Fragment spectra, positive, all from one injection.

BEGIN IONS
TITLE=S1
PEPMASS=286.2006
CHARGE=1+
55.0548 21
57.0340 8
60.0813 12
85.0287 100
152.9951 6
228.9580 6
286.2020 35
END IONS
Ion formula C15H28NO4+; adduct and structure open. Class: Fatty Acyls. Elutes at 407 s. Collision energy 53.
Peak formulas, by exact mass: m/z 286.2020 C15H28NO4+ precursor; m/z 85.0287 C4H5O2+; m/z 60.0813 C3H10N+; m/z 57.0340 C3H5O+; m/z 55.0548 C4H7+

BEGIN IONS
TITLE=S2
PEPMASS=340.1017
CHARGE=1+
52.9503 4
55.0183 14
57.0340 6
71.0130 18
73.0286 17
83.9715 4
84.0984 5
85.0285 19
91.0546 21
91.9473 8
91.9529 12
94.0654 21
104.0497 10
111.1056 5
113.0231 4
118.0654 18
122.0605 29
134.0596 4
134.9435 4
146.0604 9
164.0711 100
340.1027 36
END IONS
C15H18NO8+; most likely C15H17NO8 as [M+H]+. No structure assigned. Class: Organooxygen compounds. Elutes at 413 s. Collision energy 53.
Structure candidates for C15H17NO8 [M+H]+, most likely first: O=C1CCc2cc(OC3OC(C(=O)O)C(O)C(O)C3O)ccc2N1 (0.11); O=C1CCc2cccc(OC3OC(C(=O)O)C(O)C(O)C3O)c2N1 (in silico) (0.04); other (0.85)
Peak formulas, by exact mass: m/z 340.1027 C15H18NO8+ precursor; m/z 164.0711 C9H10NO2+; m/z 146.0604 C9H8NO+; m/z 134.0596 C8H8NO+; m/z 122.0605 C7H8NO+; m/z 118.0654 C8H8N+; m/z 113.0231 C5H5O3+; m/z 104.0497 C7H6N+; m/z 94.0654 C6H8N+; m/z 91.0546 C7H7+; m/z 85.0285 C4H5O2+; m/z 73.0286 C3H5O2+; m/z 71.0130 C3H3O2+; m/z 57.0340 C3H5O+; m/z 55.0183 C3H3O+

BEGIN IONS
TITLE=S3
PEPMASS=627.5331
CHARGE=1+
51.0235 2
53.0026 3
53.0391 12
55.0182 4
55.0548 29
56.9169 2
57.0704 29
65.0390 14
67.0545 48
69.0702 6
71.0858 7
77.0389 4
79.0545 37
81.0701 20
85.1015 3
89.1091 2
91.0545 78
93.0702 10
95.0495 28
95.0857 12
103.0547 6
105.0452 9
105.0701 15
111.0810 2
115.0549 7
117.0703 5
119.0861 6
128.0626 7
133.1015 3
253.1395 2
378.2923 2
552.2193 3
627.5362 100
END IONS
Level 4: C41H71O4+. Elutes at 413 s. Collision energy 53.
Peak formulas, by exact mass: m/z 627.5362 C41H71O4+ precursor; m/z 119.0861 C9H11+; m/z 117.0703 C9H9+; m/z 115.0549 C9H7+; m/z 105.0701 C8H9+; m/z 103.0547 C8H7+; m/z 95.0857 C7H11+; m/z 95.0495 C6H7O+; m/z 93.0702 C7H9+; m/z 91.0545 C7H7+; m/z 85.1015 C6H13+; m/z 81.0701 C6H9+; m/z 79.0545 C6H7+; m/z 77.0389 C6H5+; m/z 71.0858 C5H11+; m/z 69.0702 C5H9+; m/z 67.0545 C5H7+; m/z 65.0390 C5H5+; m/z 57.0704 C4H9+; m/z 55.0548 C4H7+; m/z 55.0182 C3H3O+; m/z 53.0391 C4H5+

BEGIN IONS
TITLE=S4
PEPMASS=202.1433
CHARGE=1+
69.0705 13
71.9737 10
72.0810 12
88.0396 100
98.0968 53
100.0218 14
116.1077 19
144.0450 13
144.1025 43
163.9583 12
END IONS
C10H20NO3+; most likely C10H19NO3 as [M+H]+. No structure assigned. Class: Carboxylic acids and derivatives. Elutes at 437 s. Collision energy 53.
Structure candidates for C10H19NO3 [M+H]+, most likely first: CCC(C)C(NCCC(C)=O)C(=O)O (in silico) (0.20); CC(=O)CC(C)NC(C(=O)O)C(C)C (0.08); other (0.72)
Peak formulas, by exact mass: m/z 144.1025 C7H14NO2+ loss of C3H6O; m/z 116.1077 C6H14NO+ loss of C4H6O2; m/z 98.0968 C6H12N+; m/z 88.0396 C3H6NO2+; m/z 72.0810 C4H10N+; m/z 69.0705 C5H9+

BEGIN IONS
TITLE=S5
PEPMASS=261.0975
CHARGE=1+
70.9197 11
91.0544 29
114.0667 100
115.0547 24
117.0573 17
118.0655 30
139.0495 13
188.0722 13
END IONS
C12H13N4O3+; most likely C12H12N4O3 as [M+H]+. No structure assigned. Elutes at 444 s. Collision energy 53.
Structure candidates for C12H12N4O3 [M+H]+, most likely first: Cn1c(N)nc(O)c1C1(O)C(=O)Nc2ccccc21 (0.15); other (0.85)
Peak formulas, by exact mass: m/z 118.0655 C8H8N+; m/z 117.0573 C8H7N+•; m/z 115.0547 C9H7+; m/z 114.0667 C4H8N3O+; m/z 91.0544 C7H7+

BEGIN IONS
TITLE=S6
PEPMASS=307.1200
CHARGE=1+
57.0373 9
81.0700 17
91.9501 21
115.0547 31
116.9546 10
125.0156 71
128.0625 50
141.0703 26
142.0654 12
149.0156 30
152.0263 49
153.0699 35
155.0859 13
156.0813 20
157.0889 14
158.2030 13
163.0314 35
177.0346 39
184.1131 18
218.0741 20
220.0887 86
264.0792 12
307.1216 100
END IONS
Ion C16H20ClN2O2+; neutral C16H19ClN2O2, RDBE 8; structure open. Elutes at 457 s. Collision energy 53.
Peak formulas, by exact mass: m/z 307.1216 C16H20ClN2O2+ precursor; m/z 264.0792 C14H15ClNO2+ loss of C2H5N; m/z 220.0887 C13H15ClN+ loss of C3H5NO2; m/z 218.0741 C13H13ClN+ loss of C3H7NO2; m/z 184.1131 C13H14N+; m/z 177.0346 C10H8ClN+•; m/z 163.0314 C10H8Cl+; m/z 157.0889 C11H11N+•; m/z 156.0813 C11H10N+; m/z 155.0859 C12H11+; m/z 153.0699 C12H9+; m/z 152.0263 C8H7ClN+; m/z 149.0156 C9H6Cl+; m/z 142.0654 C10H8N+; m/z 141.0703 C11H9+; m/z 128.0625 C10H8+•; m/z 125.0156 C7H6Cl+; m/z 115.0547 C9H7+; m/z 81.0700 C6H9+

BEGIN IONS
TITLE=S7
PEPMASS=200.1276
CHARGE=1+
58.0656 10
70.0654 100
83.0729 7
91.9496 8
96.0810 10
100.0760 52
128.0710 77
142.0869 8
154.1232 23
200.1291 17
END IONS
C10H18NO3+; most likely C10H17NO3 as [M+H]+. No structure assigned. Class: Carboxylic acids and derivatives. Elutes at 460 s. Collision energy 53.
Peak formulas, by exact mass: m/z 200.1291 C10H18NO3+ precursor; m/z 154.1232 C9H16NO+ loss of CH2O2; m/z 142.0869 C7H12NO2+ loss of C3H6O; m/z 128.0710 C6H10NO2+ loss of C4H8O; m/z 100.0760 C5H10NO+; m/z 96.0810 C6H10N+; m/z 70.0654 C4H8N+; m/z 58.0656 C3H8N+

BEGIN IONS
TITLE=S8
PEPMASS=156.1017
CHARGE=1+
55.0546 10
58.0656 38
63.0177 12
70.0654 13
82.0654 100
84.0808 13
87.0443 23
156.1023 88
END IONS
Ion formula C8H14NO2+; adduct and structure open. May be an in-source fragment. Elutes at 464 s. Collision energy 53.
Peak formulas, by exact mass: m/z 156.1023 C8H14NO2+ precursor; m/z 87.0443 C4H7O2+ loss of C4H7N; m/z 84.0808 C5H10N+ loss of C3H4O2; m/z 82.0654 C5H8N+ loss of C3H6O2; m/z 70.0654 C4H8N+ loss of C4H6O2; m/z 58.0656 C3H8N+ loss of C5H6O2; m/z 55.0546 C4H7+

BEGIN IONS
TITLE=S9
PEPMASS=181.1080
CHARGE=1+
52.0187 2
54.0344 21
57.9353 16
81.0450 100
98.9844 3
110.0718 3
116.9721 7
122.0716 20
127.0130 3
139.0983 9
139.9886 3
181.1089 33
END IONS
Ion formula C8H13N4O+; adduct and structure open. Class: Diazines. Elutes at 466 s. Collision energy 53.
Peak formulas, by exact mass: m/z 181.1089 C8H13N4O+ precursor; m/z 139.0983 C6H11N4+ loss of C2H2O; m/z 122.0716 C6H8N3+ loss of C2H5NO; m/z 81.0450 C4H5N2+; m/z 54.0344 C3H4N+

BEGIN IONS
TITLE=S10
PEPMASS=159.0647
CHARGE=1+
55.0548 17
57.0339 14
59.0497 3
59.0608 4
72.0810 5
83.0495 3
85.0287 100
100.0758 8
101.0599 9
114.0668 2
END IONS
Ion formula C7H11O4+; adduct and structure open. Elutes at 477 s. Collision energy 53.
Peak formulas, by exact mass: m/z 101.0599 C5H9O2+ loss of C2H2O2; m/z 85.0287 C4H5O2+ loss of C3H6O2; m/z 57.0339 C3H5O+; m/z 55.0548 C4H7+

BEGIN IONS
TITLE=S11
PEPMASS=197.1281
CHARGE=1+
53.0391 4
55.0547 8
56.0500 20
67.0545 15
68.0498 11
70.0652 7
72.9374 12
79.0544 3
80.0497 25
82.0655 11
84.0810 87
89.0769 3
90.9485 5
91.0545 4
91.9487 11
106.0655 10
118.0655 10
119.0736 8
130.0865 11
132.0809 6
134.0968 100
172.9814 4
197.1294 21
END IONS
C10H17N2O2+; most likely C10H16N2O2 as [M+H]+. No structure assigned. Class: Carboxylic acids and derivatives. Elutes at 489 s. Collision energy 53.
Structure candidates for C10H16N2O2 [M+H]+, most likely first: alpha-Amino-1H-pyrrole-1-hexanoic acid, NC(CCCCn1cccc1)C(=O)O (0.36); C=CC#CNCCCCC(N)C(=O)O (in silico) (0.08); other (0.56)
Peak formulas, by exact mass: m/z 197.1294 C10H17N2O2+ precursor; m/z 134.0968 C9H12N+ loss of CH5NO2; m/z 132.0809 C9H10N+ loss of CH7NO2; m/z 130.0865 C6H12NO2+ loss of C4H5N; m/z 118.0655 C8H8N+ loss of C2H9NO2; m/z 106.0655 C7H8N+ loss of C3H9NO2; m/z 84.0810 C5H10N+; m/z 82.0655 C5H8N+; m/z 80.0497 C5H6N+; m/z 70.0652 C4H8N+; m/z 68.0498 C4H6N+; m/z 67.0545 C5H7+; m/z 56.0500 C3H6N+; m/z 55.0547 C4H7+; m/z 53.0391 C4H5+

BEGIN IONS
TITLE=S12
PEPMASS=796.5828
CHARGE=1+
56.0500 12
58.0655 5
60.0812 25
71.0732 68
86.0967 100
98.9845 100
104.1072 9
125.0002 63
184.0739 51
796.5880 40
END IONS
Ion formula C45H83NO8P+; adduct and structure open. Elutes at 496 s. Collision energy 53.
Peak formulas, by exact mass: m/z 796.5880 C45H83NO8P+ precursor; m/z 184.0739 C5H15NO4P+; m/z 125.0002 C2H6O4P+; m/z 104.1072 C5H14NO+; m/z 98.9845 H4O4P+; m/z 86.0967 C5H12N+; m/z 60.0812 C3H10N+; m/z 58.0655 C3H8N+; m/z 56.0500 C3H6N+

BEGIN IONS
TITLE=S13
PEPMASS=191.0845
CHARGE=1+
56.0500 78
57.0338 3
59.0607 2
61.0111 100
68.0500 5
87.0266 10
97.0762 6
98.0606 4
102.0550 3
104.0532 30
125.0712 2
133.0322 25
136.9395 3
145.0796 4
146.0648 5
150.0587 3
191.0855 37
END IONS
C7H15N2O2S+; most likely C7H14N2O2S as [M+H]+. No structure assigned. Class: Carboxylic acids and derivatives. Elutes at 513 s. Collision energy 53.
Structure candidates for C7H14N2O2S [M+H]+, most likely first: 2-(1-aminoethylideneamino)-4-methylsulfanylbutanoic acid, CSCCC(N=C(C)N)C(=O)O (0.38); other (0.62)
Peak formulas, by exact mass: m/z 191.0855 C7H15N2O2S+ precursor; m/z 146.0648 C6H12NOS+ loss of CH3NO; m/z 145.0796 C6H13N2S+ loss of CH2O2; m/z 133.0322 C5H9O2S+ loss of C2H6N2; m/z 104.0532 C4H10NS+ loss of C3H5NO2; m/z 97.0762 C5H9N2+ loss of C2H6O2S; m/z 87.0266 C4H7S+; m/z 68.0500 C4H6N+; m/z 61.0111 C2H5S+; m/z 56.0500 C3H6N+

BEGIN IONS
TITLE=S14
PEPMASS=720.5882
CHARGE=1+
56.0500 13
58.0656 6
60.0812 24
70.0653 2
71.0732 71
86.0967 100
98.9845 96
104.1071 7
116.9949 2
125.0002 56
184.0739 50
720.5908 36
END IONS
ether phosphatidylcholine; PC O-32:0; C40H82NO7P; [M+H]+. Only the total of carbons and double bonds is known. Elutes at 516 s. Collision energy 53.
Peak formulas, by exact mass: m/z 720.5908 C40H83NO7P+ precursor; m/z 184.0739 C5H15NO4P+; m/z 125.0002 C2H6O4P+; m/z 104.1071 C5H14NO+; m/z 98.9845 H4O4P+; m/z 86.0967 C5H12N+; m/z 60.0812 C3H10N+; m/z 58.0656 C3H8N+; m/z 56.0500 C3H6N+

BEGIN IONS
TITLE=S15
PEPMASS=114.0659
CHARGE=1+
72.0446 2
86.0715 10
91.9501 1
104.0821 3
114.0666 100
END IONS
Ion formula C4H8N3O+; adduct and structure open. May be an in-source fragment. Elutes at 516 s. Collision energy 53.
Peak formulas, by exact mass: m/z 114.0666 C4H8N3O+ precursor; m/z 86.0715 C3H8N3+ loss of CO; m/z 72.0446 C3H6NO+ loss of CH2N2

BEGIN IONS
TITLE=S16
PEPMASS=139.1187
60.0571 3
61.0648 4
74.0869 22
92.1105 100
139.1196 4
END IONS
No annotation. Elutes at 535 s. Collision energy 53.

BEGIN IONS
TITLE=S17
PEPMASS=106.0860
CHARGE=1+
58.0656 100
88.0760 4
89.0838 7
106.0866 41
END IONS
C4H12NO2+; most likely C4H11NO2 as [M+H]+. No structure assigned. Elutes at 543 s. Collision energy 53.
Structure candidates for C4H11NO2 [M+H]+, most likely first: 2-hydroxy-N,N-dimethylethanamine oxide, C[N+](C)([O-])CCO (0.49); other (0.51)
Peak formulas, by exact mass: m/z 106.0866 C4H12NO2+ precursor; m/z 58.0656 C3H8N+ loss of CH4O2

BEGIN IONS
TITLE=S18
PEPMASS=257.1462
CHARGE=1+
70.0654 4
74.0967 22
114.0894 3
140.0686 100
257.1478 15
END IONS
Ion formula C10H22N2NaO4+; adduct and structure open. Elutes at 610 s. Collision energy 53.
Peak formulas, by exact mass: m/z 257.1478 C10H22N2NaO4+ precursor; m/z 140.0686 C5H11NNaO2+; m/z 74.0967 C4H12N+; m/z 70.0654 C4H8N+

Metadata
Organism: Rattus norvegicus
Instrument: Thermo Q Exactive Orbitrap
Material: serum
Health: control (group housed)
Treatment: fluoxetine
Dose: 15 mg/kg/day
Time: 3 weeks treatment
Sample: group: Control
Study: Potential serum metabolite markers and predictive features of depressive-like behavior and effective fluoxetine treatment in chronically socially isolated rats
